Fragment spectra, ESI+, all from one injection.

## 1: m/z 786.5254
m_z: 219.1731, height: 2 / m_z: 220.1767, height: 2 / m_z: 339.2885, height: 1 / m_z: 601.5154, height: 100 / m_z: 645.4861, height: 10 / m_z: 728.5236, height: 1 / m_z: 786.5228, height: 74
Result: PS 36:3, C42H76NO10P, [M+H]+; phosphatidylserine by its class-specific fragments. Sum composition; the individual chains are not resolved. Elutes at 336 s.
Annotated peaks: 786.5228 C42H77NO10P+ (precursor); 645.4861 C36H70O7P+; 601.5154 C39H69O4+

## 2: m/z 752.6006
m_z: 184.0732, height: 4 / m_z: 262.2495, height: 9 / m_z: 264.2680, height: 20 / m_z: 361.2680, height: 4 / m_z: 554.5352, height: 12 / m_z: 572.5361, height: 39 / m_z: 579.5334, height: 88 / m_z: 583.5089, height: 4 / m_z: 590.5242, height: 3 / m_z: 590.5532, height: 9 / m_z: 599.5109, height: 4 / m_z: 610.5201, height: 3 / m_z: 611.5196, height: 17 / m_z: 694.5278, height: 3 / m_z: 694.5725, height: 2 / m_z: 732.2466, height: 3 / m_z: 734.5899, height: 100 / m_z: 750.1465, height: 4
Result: C44H82NO8+; most likely C44H81NO8 as [M+H]+. No structure assigned. (p = 0.96). Elutes at 389 s.
Annotated peaks: 734.5899 C44H80NO7+ (H2O lost); 590.5532 C38H72NO3+; 579.5334 C37H71O4+; 264.2680 C18H34N+

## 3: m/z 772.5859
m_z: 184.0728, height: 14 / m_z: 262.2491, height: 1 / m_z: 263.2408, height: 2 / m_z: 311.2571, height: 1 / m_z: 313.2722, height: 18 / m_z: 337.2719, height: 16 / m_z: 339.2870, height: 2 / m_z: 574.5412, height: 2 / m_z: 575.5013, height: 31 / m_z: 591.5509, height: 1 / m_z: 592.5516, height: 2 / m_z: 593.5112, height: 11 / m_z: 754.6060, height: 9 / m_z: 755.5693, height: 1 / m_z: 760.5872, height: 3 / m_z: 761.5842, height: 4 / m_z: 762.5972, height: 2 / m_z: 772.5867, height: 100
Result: Head-group and chain ions give monogalactosyldiacylglycerol: MGDG 16:0_18:2, C43H78O10, [M+NH4]+. Double-bond positions are not determined. Elutes at 407 s.
Annotated peaks: 772.5867 C43H82NO10+ (precursor); 593.5112 C37H69O5+; 575.5013 C37H67O4+; 574.5412 C34H72NO5+; 337.2719 C21H37O3+; 313.2722 C19H37O3+; 311.2571 C19H35O3+

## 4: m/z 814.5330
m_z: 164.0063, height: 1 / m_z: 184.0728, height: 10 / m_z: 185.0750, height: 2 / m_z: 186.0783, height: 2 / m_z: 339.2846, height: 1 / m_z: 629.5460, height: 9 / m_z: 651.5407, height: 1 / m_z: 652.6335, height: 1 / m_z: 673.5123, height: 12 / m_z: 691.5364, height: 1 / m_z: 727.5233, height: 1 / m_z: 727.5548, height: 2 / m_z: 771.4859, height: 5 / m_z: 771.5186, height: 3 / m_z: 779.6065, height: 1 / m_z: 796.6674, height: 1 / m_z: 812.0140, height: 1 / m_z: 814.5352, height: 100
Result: Level 4: C47H77NO8P+. Elutes at 417 s.
Annotated peaks: 814.5352 C47H77NO8P+ (precursor); 771.5186 C45H74NO7P+•; 771.4859 C44H70NO8P+•; 184.0728 C5H15NO4P+

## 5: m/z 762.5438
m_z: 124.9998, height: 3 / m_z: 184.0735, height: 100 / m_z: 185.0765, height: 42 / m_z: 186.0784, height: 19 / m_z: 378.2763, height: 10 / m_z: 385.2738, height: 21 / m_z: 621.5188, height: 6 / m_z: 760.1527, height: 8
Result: Tentative composition C44H77NO7P+. (p = 0.78). Elutes at 418 s.
Annotated peaks: 385.2738 C25H37O3+; 378.2763 C19H41NO4P+; 184.0735 C5H15NO4P+

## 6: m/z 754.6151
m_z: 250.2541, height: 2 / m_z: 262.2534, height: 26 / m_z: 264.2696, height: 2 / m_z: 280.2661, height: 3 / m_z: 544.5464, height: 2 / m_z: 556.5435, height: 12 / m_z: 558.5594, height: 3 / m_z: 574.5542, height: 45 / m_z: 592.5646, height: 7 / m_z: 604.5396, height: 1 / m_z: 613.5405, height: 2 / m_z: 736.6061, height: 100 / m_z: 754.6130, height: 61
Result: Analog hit: HexCer 42:2;O2 | [M+H]+ | delta -56.0626 | -C4H8. So [M+H]+ of C44H83NO8. Most simply C4H8 fewer (shorter chain), position undetermined. The link is tentative. Elutes at 421 s.
Annotated peaks: 754.6130 C44H84NO8+ (precursor); 736.6061 C44H82NO7+ (H2O lost); 574.5542 C38H72NO2+; 556.5435 C38H70NO+; 544.5464 C37H70NO+; 262.2534 C18H32N+; 250.2541 C17H32N+

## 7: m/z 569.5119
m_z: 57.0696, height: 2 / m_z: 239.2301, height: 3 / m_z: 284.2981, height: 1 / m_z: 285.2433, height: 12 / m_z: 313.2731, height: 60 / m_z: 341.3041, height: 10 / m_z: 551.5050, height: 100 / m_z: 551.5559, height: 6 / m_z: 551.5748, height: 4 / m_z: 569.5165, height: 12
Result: Ion formula C35H69O5+; adduct and structure open. (p = 1.00). Elutes at 426 s.
Annotated peaks: 569.5165 C35H69O5+ (precursor); 551.5050 C35H67O4+ (H2O lost); 341.3041 C21H41O3+; 313.2731 C19H37O3+; 285.2433 C17H33O3+

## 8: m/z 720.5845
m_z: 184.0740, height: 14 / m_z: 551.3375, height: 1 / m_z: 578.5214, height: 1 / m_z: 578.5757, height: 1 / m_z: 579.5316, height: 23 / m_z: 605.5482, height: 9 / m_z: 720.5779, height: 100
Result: ether phosphatidylcholine; PC O-32:0; C40H82NO7P; [M+H]+. Only the total of carbons and double bonds is known. Elutes at 456 s.
Annotated peaks: 605.5482 C39H73O4+; 579.5316 C37H71O4+; 184.0740 C5H15NO4P+

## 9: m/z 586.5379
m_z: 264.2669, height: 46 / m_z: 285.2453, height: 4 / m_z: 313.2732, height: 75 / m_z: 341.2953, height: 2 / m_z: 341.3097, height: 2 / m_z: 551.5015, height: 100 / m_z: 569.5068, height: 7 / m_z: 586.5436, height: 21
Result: Ion formula C35H72NO5+; adduct and structure open. (p = 1.00). Elutes at 476 s.
Annotated peaks: 586.5436 C35H72NO5+ (precursor); 551.5015 C35H67O4+ (H2O + NH3 lost); 313.2732 C19H37O3+; 264.2669 C18H34N+

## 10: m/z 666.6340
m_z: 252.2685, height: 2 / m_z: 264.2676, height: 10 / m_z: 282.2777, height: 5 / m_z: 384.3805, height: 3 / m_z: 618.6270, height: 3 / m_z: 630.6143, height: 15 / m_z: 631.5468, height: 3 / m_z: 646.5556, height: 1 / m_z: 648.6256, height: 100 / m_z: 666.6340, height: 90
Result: [M+H]+ of C42H83NO4. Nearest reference: Cer 42:1;O3; the fit is partial. Sum composition; the individual chains are not resolved. Elutes at 489 s.
Annotated peaks: 666.6340 C42H84NO4+ (precursor); 648.6256 C42H82NO3+ (H2O lost); 630.6143 C42H80NO2+ (2 H2O lost); 282.2777 C18H36NO+; 264.2676 C18H34N+; 252.2685 C17H34N+

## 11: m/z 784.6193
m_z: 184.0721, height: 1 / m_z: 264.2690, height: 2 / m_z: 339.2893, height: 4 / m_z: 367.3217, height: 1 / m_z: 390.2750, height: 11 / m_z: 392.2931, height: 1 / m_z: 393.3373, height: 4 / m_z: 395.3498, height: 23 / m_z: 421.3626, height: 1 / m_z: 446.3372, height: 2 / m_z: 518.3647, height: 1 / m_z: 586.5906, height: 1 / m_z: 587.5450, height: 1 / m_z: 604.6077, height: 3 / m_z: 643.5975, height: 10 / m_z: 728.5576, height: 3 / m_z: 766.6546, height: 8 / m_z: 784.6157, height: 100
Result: [M+H]+ of PE O-40:3, C45H86NO7P. (p = 0.98). Elutes at 496 s.
Annotated peaks: 784.6157 C45H87NO7P+ (precursor); 728.5576 C41H79NO7P+ (C4H8 lost); 586.5906 C40H76NO+; 446.3372 C24H49NO4P+; 395.3498 C25H47O3+; 393.3373 C25H45O3+; 390.2750 C20H41NO4P+; 367.3217 C23H43O3+; 339.2893 C21H39O3+; 264.2690 C18H34N+

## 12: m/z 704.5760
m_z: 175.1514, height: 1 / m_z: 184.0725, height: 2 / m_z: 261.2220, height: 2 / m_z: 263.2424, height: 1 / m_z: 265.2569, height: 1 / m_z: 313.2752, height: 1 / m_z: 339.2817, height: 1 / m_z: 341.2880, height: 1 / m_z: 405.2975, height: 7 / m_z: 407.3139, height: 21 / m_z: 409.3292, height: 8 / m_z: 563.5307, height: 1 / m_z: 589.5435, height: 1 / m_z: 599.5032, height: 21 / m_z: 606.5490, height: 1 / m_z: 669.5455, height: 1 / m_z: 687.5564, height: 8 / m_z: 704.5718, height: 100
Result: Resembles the [M+NH4]+ spectrum of DG 36:4 (m/z 634.5405); the precursor differs by +C4H6O. Likely C43H74O6, observed as [M+NH4]+. The scaffold is a hypothesis. Elutes at 499 s.
Annotated peaks: 599.5032 C39H67O4+; 409.3292 C25H45O4+; 407.3139 C25H43O4+; 405.2975 C25H41O4+; 261.2220 C18H29O+

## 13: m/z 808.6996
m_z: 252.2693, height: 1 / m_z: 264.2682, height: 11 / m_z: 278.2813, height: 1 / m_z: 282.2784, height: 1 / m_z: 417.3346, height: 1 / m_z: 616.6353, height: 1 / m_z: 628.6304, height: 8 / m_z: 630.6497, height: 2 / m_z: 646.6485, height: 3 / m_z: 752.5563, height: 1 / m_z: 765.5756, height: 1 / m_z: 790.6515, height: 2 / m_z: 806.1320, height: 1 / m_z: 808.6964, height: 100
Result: C49H94NO7+; most likely C49H95NO8 as [M+H-H2O]+. No structure assigned. (p = 0.98). Elutes at 519 s.
Annotated peaks: 808.6964 C49H94NO7+ (precursor); 646.6485 C43H84NO2+; 616.6353 C42H82NO+; 417.3346 C27H45O3+; 282.2784 C18H36NO+; 264.2682 C18H34N+; 252.2693 C17H34N+

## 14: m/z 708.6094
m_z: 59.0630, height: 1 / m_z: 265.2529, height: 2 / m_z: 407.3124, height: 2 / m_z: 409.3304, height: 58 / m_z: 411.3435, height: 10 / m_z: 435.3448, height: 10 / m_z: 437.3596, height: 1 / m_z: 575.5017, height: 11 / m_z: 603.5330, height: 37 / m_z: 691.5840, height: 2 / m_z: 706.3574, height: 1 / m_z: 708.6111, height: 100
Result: C43H82NO6+; most likely C43H78O6 as [M+NH4]+. No structure assigned. Class: Glycerolipids. (p = 0.99). Elutes at 536 s.
Annotated peaks: 708.6111 C43H82NO6+ (precursor); 603.5330 C39H71O4+; 575.5017 C37H67O4+; 435.3448 C27H47O4+; 409.3304 C25H45O4+

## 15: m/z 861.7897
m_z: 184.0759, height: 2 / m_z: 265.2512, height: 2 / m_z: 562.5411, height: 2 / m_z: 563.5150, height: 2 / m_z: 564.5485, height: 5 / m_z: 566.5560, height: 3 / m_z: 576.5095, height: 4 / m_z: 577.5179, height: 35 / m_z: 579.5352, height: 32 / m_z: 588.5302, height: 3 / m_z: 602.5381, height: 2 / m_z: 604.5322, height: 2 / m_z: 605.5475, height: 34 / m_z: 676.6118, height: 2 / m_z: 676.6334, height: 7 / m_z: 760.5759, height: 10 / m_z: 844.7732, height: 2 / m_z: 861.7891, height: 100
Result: C55H105O6+; most likely C55H104O6 as [M+H]+. No structure assigned. (p = 0.94). Elutes at 650 s.
Annotated peaks: 861.7891 C55H105O6+ (precursor); 605.5475 C39H73O4+; 579.5352 C37H71O4+; 577.5179 C37H69O4+; 576.5095 C37H68O4+•; 265.2512 C18H33O+

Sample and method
Sample origin: Mus musculus
Material: sciatic nerve
Treatment: high-fat diet plus streptozotocin
Strain: C57BL/6
Time: 16 weeks of age
Project: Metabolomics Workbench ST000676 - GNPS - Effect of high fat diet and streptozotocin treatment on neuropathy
